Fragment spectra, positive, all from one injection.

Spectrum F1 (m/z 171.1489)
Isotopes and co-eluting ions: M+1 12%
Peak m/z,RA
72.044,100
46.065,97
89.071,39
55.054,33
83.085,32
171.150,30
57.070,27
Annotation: Best structure, with high confidence: 3-Cyclohexyl-1,1-dimethylurea, CN(C)C(=O)NC1CCCCC1 (C9H18N2O, [M+H]+). Class: Organic carbonic acids and derivatives. Eluted at 111 s. CE 50.
Structure candidates for C9H18N2O [M+H]+, most likely first: 3-Cyclohexyl-1,1-dimethylurea, CN(C)C(=O)NC1CCCCC1 (92%); other (8%)
Annotated peaks: m/z 171.150 precursor; m/z 89.071 C3H9N2O+ (C6H10 lost); m/z 83.085 C6H11+ (piece *C1CCCCC1); m/z 72.044 C3H6NO+ (C6H13N lost); m/z 57.070 C4H9+; m/z 55.054 C4H7+; m/z 46.065 C2H8N+

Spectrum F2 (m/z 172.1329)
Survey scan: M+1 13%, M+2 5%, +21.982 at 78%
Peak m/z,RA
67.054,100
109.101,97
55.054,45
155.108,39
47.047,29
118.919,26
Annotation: The ion is C9H18NO2+. Eluted at 111 s. CE 50.
Annotated peaks: m/z 109.101 C8H13+ (CH5NO2 lost); m/z 67.054 C5H7+; m/z 55.054 C4H7+

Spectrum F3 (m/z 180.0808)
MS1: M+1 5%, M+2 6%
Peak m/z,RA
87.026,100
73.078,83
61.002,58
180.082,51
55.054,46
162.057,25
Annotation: Unknown. Eluted at 111 s. CE 50.

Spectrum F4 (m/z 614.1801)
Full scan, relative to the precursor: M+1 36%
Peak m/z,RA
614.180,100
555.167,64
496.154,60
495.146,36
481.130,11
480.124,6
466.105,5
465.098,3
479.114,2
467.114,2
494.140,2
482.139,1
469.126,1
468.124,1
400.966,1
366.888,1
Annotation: Unassigned. Eluted at 112 s. CE 50.

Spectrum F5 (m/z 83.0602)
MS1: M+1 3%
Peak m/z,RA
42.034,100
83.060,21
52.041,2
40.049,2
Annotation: The ion is C4H7N2+. Eluted at 112 s. CE 50.
Annotated peaks: m/z 83.060 precursor; m/z 42.034 C2H4N+ (C2H3N lost)

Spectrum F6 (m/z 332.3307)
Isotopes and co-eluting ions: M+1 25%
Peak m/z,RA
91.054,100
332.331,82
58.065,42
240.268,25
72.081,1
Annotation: Benzyl-dimethyl-tetradecylammonium, CCCCCCCCCCCCCC[N+](C)(C)Cc1ccccc1 or a close isomer (C23H42N, [M]+). Class: Benzene and substituted derivatives. Eluted at 113 s. CE 50.
Structure candidates for C23H42N [M]+, most likely first: Benzyl-dimethyl-tetradecylammonium, CCCCCCCCCCCCCC[N+](C)(C)Cc1ccccc1 (97%); other (3%)
Annotated peaks: m/z 332.331 precursor; m/z 240.268 C16H34N+ (C7H8 lost); m/z 91.054 C7H7+; m/z 58.065 C3H8N+

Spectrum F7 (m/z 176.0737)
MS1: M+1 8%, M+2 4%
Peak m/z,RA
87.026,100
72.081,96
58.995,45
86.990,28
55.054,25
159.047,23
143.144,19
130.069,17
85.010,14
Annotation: The ion is C7H14NO2S+. Class: Carboxylic acids and derivatives. Eluted at 113 s. CE 50.
Annotated peaks: m/z 159.047 C7H11O2S+ (NH3 lost); m/z 130.069 C6H12NS+ (CH2O2 lost); m/z 87.026 C4H7S+ (C3H7NO2 lost); m/z 86.990 C3H3OS+ (C4H11NO lost); m/z 85.010 C4H5S+ (C3H9NO2 lost); m/z 72.081 C4H10N+; m/z 58.995 C2H3S+; m/z 55.054 C4H7+

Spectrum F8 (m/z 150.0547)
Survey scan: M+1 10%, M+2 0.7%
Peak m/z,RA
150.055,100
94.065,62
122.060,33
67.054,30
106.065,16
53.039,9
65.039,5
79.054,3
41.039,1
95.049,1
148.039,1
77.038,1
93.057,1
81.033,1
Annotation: The ion is C8H8NO2+. Class: Pyridines and derivatives. Eluted at 114 s. CE 50.
Annotated peaks: m/z 150.055 precursor; m/z 122.060 C7H8NO+ (CO lost); m/z 106.065 C7H8N+ (CO2 lost); m/z 94.065 C6H8N+ (C2O2 lost); m/z 79.054 C6H7+ (C2HNO2 lost); m/z 67.054 C5H7+ (C3HNO2 lost); m/z 65.039 C5H5+ (C3H3NO2 lost); m/z 53.039 C4H5+ (C4H3NO2 lost)

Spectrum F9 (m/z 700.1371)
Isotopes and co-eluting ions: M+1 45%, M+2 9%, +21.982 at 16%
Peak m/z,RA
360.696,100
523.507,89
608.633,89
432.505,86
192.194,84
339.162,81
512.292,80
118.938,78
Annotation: Unassigned. Eluted at 114 s. CE 50.

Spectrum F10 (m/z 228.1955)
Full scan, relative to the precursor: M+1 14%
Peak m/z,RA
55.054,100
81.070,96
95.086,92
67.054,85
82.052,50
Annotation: The ion is C13H26NO2+. Eluted at 114 s. CE 50.
Annotated peaks: m/z 95.086 C7H11+; m/z 81.070 C6H9+; m/z 67.054 C5H7+; m/z 55.054 C4H7+

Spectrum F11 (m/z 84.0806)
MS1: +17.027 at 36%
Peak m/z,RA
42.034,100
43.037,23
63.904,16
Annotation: The ion is C5H10N+. May be an in-source fragment. Eluted at 114 s. CE 50.
Annotated peaks: m/z 42.034 C2H4N+ (C3H6 lost)

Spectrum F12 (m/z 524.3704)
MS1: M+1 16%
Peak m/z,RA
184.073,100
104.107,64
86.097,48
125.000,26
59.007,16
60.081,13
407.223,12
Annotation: Lipid: LPC 18:0 (C26H54NO7P, [M+H]+). Eluted at 114 s. CE 50.
Annotated peaks: m/z 184.073 C5H15NO4P+; m/z 125.000 C2H6O4P+; m/z 104.107 C5H14NO+; m/z 86.097 C5H12N+; m/z 60.081 C3H10N+

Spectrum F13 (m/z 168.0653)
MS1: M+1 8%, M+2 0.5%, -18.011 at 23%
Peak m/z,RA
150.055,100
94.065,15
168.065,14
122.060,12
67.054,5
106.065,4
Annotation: C8H10NO3+; most likely C8H9NO3 as [M+H]+. No structure assigned. Eluted at 115 s. CE 50.
Structure candidates for C8H9NO3 [M+H]+, most likely first: Pyridoxal, Cc1ncc(CO)c(C=O)c1O (15%); other (85%)
Annotated peaks: m/z 168.065 precursor; m/z 150.055 C8H8NO2+ (H2O lost); m/z 122.060 C7H8NO+ (CH2O2 lost); m/z 106.065 C7H8N+ (CH2O3 lost); m/z 94.065 C6H8N+ (C2H2O3 lost); m/z 67.054 C5H7+

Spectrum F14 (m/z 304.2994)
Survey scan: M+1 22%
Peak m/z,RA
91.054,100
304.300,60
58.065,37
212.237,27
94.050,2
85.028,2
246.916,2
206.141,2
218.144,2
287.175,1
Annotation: The ion is C21H38N+. Class: Benzene and substituted derivatives. Eluted at 115 s. CE 50.
Annotated peaks: m/z 304.300 precursor; m/z 212.237 C14H30N+ (C7H8 lost); m/z 91.054 C7H7+; m/z 58.065 C3H8N+

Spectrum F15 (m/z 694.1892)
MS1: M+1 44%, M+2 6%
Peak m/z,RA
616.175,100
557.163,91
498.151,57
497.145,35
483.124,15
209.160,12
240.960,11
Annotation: No annotation. Eluted at 115 s. CE 50.

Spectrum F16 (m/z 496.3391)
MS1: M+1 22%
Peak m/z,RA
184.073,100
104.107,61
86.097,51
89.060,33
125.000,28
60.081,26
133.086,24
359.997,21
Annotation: Level 3: LPC 16:0 | C24H50NO7P | [M+H]+. Branching and the place of the chain on the backbone are not determined. Eluted at 115 s. CE 50.
Annotated peaks: m/z 184.073 C5H15NO4P+; m/z 125.000 C2H6O4P+; m/z 104.107 C5H14NO+; m/z 86.097 C5H12N+; m/z 60.081 C3H10N+

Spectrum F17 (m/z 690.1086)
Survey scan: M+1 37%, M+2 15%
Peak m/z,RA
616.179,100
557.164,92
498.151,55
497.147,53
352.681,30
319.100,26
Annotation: No annotation. Eluted at 115 s. CE 50.

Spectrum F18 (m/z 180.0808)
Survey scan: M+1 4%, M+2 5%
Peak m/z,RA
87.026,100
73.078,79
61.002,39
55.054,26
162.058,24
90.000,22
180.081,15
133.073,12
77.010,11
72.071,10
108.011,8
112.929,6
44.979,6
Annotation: No annotation. Eluted at 116 s. CE 50.

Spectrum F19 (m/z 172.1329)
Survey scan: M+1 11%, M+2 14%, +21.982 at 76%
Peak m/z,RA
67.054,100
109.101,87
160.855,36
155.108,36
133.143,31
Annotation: The ion is C9H18NO2+. Eluted at 116 s. CE 50.
Annotated peaks: m/z 109.101 C8H13+ (CH5NO2 lost); m/z 67.054 C5H7+

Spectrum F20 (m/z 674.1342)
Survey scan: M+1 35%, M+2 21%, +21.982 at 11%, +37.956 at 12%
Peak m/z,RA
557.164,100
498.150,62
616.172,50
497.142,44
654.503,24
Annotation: Unknown. Eluted at 116 s. CE 50.

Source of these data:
Organism or sample type: Homo sapiens (uninfected)
Acquired on: Thermo Orbitrap Exploris 240
Material: red blood cells
Health: uninfected
Treatment: vehicle (DMSO)
Time: 8 h
This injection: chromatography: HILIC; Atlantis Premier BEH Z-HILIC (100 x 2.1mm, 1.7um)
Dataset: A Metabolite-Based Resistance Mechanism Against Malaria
